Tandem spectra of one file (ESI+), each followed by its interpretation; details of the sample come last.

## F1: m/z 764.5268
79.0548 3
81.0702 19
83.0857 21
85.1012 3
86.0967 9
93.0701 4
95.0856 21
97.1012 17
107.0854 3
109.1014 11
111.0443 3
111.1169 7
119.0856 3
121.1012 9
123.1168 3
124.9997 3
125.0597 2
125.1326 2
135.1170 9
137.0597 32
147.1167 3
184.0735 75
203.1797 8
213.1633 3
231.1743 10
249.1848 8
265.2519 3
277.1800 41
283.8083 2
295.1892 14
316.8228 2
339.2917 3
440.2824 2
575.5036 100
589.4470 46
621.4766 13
Precursor ion composition C43H75NO8P+; no structure assigned. tR 5.5 min.
Fragment ions: m/z 81.0702 C6H9+; m/z 83.0857 C6H11+; m/z 86.0967 C5H12N+; m/z 95.0856 C7H11+; m/z 97.1012 C7H13+; m/z 109.1014 C8H13+; m/z 111.1169 C8H15+; m/z 121.1012 C9H13+; m/z 135.1170 C10H15+; m/z 137.0597 C8H9O2+; m/z 184.0735 C5H15NO4P+; m/z 203.1797 C15H23+; m/z 231.1743 C16H23O+; m/z 249.1848 C16H25O2+; m/z 277.1800 C17H25O3+; m/z 295.1892 C17H27O4+; m/z 575.5036 C37H67O4+; m/z 621.4766 C40H63NO4+•

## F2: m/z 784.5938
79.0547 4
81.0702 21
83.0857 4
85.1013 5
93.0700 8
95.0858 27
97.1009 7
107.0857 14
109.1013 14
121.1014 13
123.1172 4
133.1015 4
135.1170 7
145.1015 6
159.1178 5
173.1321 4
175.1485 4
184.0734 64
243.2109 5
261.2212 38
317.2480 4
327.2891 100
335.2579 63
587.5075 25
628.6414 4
The ion is best explained as C44H82NO10+. tR 6.9 min.
Fragment ions: m/z 79.0547 C6H7+; m/z 81.0702 C6H9+; m/z 83.0857 C6H11+; m/z 85.1013 C6H13+; m/z 93.0700 C7H9+; m/z 95.0858 C7H11+; m/z 97.1009 C7H13+; m/z 107.0857 C8H11+; m/z 109.1013 C8H13+; m/z 121.1014 C9H13+; m/z 123.1172 C9H15+; m/z 133.1015 C10H13+; m/z 135.1170 C10H15+; m/z 145.1015 C11H13+; m/z 159.1178 C12H15+; m/z 184.0734 C9H12O4+•; m/z 243.2109 C18H27+; m/z 261.2212 C18H29O+; m/z 317.2480 C21H33O2+; m/z 327.2891 C20H39O3+; m/z 335.2579 C21H35O3+; m/z 587.5075 C41H65NO+•

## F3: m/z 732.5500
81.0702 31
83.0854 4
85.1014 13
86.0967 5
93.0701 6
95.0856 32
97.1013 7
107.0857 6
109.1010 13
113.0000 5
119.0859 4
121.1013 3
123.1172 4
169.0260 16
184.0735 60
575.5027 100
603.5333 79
Ion formula C40H79NO8P+; adduct and structure open. Confidence 0.98. tR 7.7 min.
Fragment ions: m/z 81.0702 C6H9+; m/z 83.0854 C6H11+; m/z 85.1014 C6H13+; m/z 93.0701 C7H9+; m/z 95.0856 C7H11+; m/z 97.1013 C7H13+; m/z 107.0857 C8H11+; m/z 109.1010 C8H13+; m/z 113.0000 CH6O4P+; m/z 169.0260 C4H10O5P+; m/z 184.0735 C5H15NO4P+; m/z 575.5027 C37H67O4+; m/z 603.5333 C39H71O4+

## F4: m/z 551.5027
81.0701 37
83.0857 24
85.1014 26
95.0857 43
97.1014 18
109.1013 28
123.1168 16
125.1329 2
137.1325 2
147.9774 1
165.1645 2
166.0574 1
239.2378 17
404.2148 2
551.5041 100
Ion formula C35H67O4+; adduct and structure open. Confidence 0.96. tR 5.3 min.
Fragment ions: m/z 81.0701 C6H9+; m/z 83.0857 C6H11+; m/z 85.1014 C6H13+; m/z 95.0857 C7H11+; m/z 97.1014 C7H13+; m/z 109.1013 C8H13+; m/z 123.1168 C9H15+; m/z 125.1329 C9H17+; m/z 137.1325 C10H17+; m/z 239.2378 C16H31O+; m/z 551.5041 precursor

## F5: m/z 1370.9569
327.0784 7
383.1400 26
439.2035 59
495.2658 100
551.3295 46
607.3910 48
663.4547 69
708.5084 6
Not annotated. tR 7.5 min.

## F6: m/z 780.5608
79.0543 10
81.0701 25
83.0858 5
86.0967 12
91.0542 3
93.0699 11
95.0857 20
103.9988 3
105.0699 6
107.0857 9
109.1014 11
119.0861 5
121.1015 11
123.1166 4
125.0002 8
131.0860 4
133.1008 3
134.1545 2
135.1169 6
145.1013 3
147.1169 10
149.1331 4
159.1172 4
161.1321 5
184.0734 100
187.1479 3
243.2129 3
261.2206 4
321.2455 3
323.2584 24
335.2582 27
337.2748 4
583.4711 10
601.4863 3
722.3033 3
The ion is best explained as C44H78NO10+. tR 6.2 min.
Fragment ions: m/z 79.0543 C6H7+; m/z 81.0701 C6H9+; m/z 83.0858 C6H11+; m/z 86.0967 C5H12N+; m/z 93.0699 C7H9+; m/z 95.0857 C7H11+; m/z 105.0699 C8H9+; m/z 107.0857 C8H11+; m/z 109.1014 C8H13+; m/z 119.0861 C9H11+; m/z 121.1015 C9H13+; m/z 123.1166 C9H15+; m/z 135.1169 C10H15+; m/z 147.1169 C11H15+; m/z 161.1321 C12H17+; m/z 184.0734 C9H12O4+•; m/z 323.2584 C20H35O3+; m/z 335.2582 C21H35O3+; m/z 583.4711 C38H63O4+

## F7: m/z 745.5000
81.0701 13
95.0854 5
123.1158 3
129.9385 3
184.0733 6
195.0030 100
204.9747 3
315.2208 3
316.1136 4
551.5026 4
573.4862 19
C38H75NaO10P+; most likely C38H75O10P as [M+Na]+. No structure assigned. Confidence 0.97. tR 7.7 min.
Fragment ions: m/z 81.0701 C6H9+; m/z 95.0854 C7H11+; m/z 195.0030 C3H9NaO6P+

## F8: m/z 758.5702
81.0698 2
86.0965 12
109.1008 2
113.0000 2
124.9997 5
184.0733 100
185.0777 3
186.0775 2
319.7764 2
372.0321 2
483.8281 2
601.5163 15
phosphatidylcholine; PC 34:2; C42H80NO8P; [M+H]+. tR 6.7 min.
Fragment ions: m/z 86.0965 C5H12N+; m/z 124.9997 C2H6O4P+; m/z 184.0733 C5H15NO4P+

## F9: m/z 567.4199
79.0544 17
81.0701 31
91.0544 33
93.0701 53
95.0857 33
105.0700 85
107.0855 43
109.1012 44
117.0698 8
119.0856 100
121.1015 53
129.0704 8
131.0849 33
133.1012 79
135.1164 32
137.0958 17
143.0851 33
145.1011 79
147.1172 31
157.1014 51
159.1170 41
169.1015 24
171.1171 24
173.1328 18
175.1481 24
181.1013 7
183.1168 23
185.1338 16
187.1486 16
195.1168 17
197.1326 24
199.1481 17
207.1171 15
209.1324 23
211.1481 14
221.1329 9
Ion formula C40H55O2+; adduct and structure open. Confidence 1.00. tR 5.6 min.
Fragment ions: m/z 79.0544 C6H7+; m/z 81.0701 C6H9+; m/z 91.0544 C7H7+; m/z 93.0701 C7H9+; m/z 95.0857 C7H11+; m/z 105.0700 C8H9+; m/z 107.0855 C8H11+; m/z 109.1012 C8H13+; m/z 117.0698 C9H9+; m/z 119.0856 C9H11+; m/z 121.1015 C9H13+; m/z 129.0704 C10H9+; m/z 131.0849 C10H11+; m/z 133.1012 C10H13+; m/z 135.1164 C10H15+; m/z 137.0958 C9H13O+; m/z 143.0851 C11H11+; m/z 145.1011 C11H13+; m/z 147.1172 C11H15+; m/z 157.1014 C12H13+; m/z 159.1170 C12H15+; m/z 169.1015 C13H13+; m/z 171.1171 C13H15+; m/z 173.1328 C13H17+; m/z 175.1481 C13H19+; m/z 181.1013 C14H13+; m/z 183.1168 C14H15+; m/z 187.1486 C14H19+; m/z 195.1168 C15H15+; m/z 197.1326 C15H17+; m/z 199.1481 C15H19+; m/z 207.1171 C16H15+; m/z 209.1324 C16H17+; m/z 211.1481 C16H19+; m/z 221.1329 C17H17+

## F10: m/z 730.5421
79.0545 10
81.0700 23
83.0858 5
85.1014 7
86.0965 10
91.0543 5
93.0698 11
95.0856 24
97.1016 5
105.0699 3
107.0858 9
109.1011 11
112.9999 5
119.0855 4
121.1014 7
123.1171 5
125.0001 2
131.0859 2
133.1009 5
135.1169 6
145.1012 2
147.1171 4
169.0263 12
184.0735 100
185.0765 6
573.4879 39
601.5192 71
phosphatidylcholine; PC 32:2; C40H76NO8P; [M+H]+. tR 5.3 min.
Fragment ions: m/z 79.0545 C6H7+; m/z 81.0700 C6H9+; m/z 83.0858 C6H11+; m/z 85.1014 C6H13+; m/z 86.0965 C5H12N+; m/z 91.0543 C7H7+; m/z 93.0698 C7H9+; m/z 95.0856 C7H11+; m/z 97.1016 C7H13+; m/z 107.0858 C8H11+; m/z 109.1011 C8H13+; m/z 112.9999 CH6O4P+; m/z 119.0855 C9H11+; m/z 121.1014 C9H13+; m/z 123.1171 C9H15+; m/z 133.1009 C10H13+; m/z 135.1169 C10H15+; m/z 147.1171 C11H15+; m/z 169.0263 C4H10O5P+; m/z 184.0735 C5H15NO4P+; m/z 573.4879 C37H65O4+; m/z 601.5192 C39H69O4+

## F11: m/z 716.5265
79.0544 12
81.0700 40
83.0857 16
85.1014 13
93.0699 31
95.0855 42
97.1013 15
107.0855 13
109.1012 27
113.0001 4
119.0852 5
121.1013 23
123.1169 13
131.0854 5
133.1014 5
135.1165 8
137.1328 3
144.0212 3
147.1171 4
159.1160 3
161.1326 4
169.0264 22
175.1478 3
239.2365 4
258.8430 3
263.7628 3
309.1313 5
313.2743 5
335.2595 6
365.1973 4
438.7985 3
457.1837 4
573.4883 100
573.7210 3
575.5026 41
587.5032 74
Level 3: PE 34:2 | C39H74NO8P | [M+H]+. tR 5.7 min.
Fragment ions: m/z 79.0544 C6H7+; m/z 81.0700 C6H9+; m/z 83.0857 C6H11+; m/z 85.1014 C6H13+; m/z 93.0699 C7H9+; m/z 95.0855 C7H11+; m/z 97.1013 C7H13+; m/z 107.0855 C8H11+; m/z 109.1012 C8H13+; m/z 113.0001 CH6O4P+; m/z 119.0852 C9H11+; m/z 121.1013 C9H13+; m/z 123.1169 C9H15+; m/z 131.0854 C10H11+; m/z 133.1014 C10H13+; m/z 135.1165 C10H15+; m/z 169.0264 C4H10O5P+; m/z 313.2743 C19H37O3+; m/z 335.2595 C21H35O3+; m/z 573.4883 C37H65O4+; m/z 575.5026 C37H67O4+; m/z 587.5032 C38H67O4+

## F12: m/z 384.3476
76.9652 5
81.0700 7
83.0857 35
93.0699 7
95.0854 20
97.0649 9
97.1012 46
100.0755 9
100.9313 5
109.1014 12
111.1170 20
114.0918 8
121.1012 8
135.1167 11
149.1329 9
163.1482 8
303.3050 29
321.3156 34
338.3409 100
C23H46NO3+; most likely C23H45NO3 as [M+H]+. No structure assigned. Confidence 0.95. tR 5.8 min.
Fragment ions: m/z 81.0700 C6H9+; m/z 83.0857 C6H11+; m/z 93.0699 C7H9+; m/z 95.0854 C7H11+; m/z 97.0649 C6H9O+; m/z 97.1012 C7H13+; m/z 100.0755 C5H10NO+; m/z 109.1014 C8H13+; m/z 111.1170 C8H15+; m/z 114.0918 C6H12NO+; m/z 121.1012 C9H13+; m/z 135.1167 C10H15+; m/z 149.1329 C11H17+; m/z 163.1482 C12H19+; m/z 303.3050 C22H39+ loss of CH7NO3; m/z 321.3156 C22H41O+ loss of CH5NO2; m/z 338.3409 C22H44NO+ loss of CH2O2
Structure candidates for C23H45NO3 [M+H]+, most likely first: 14% 23-amino-23-oxotricosanoic acid, NC(=O)CCCCCCCCCCCCCCCCCCCCCC(=O)O; 86% not listed

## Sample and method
Organism: Cucumis melo (melon)
Mass spectrometer: Q Exactive
This injection: treatment: Pseudomonas chlororaphis 1606 alone; time: 5 days; material: leaves
Data set: bacterized leaves
Tags: Leaves changes after bacterization
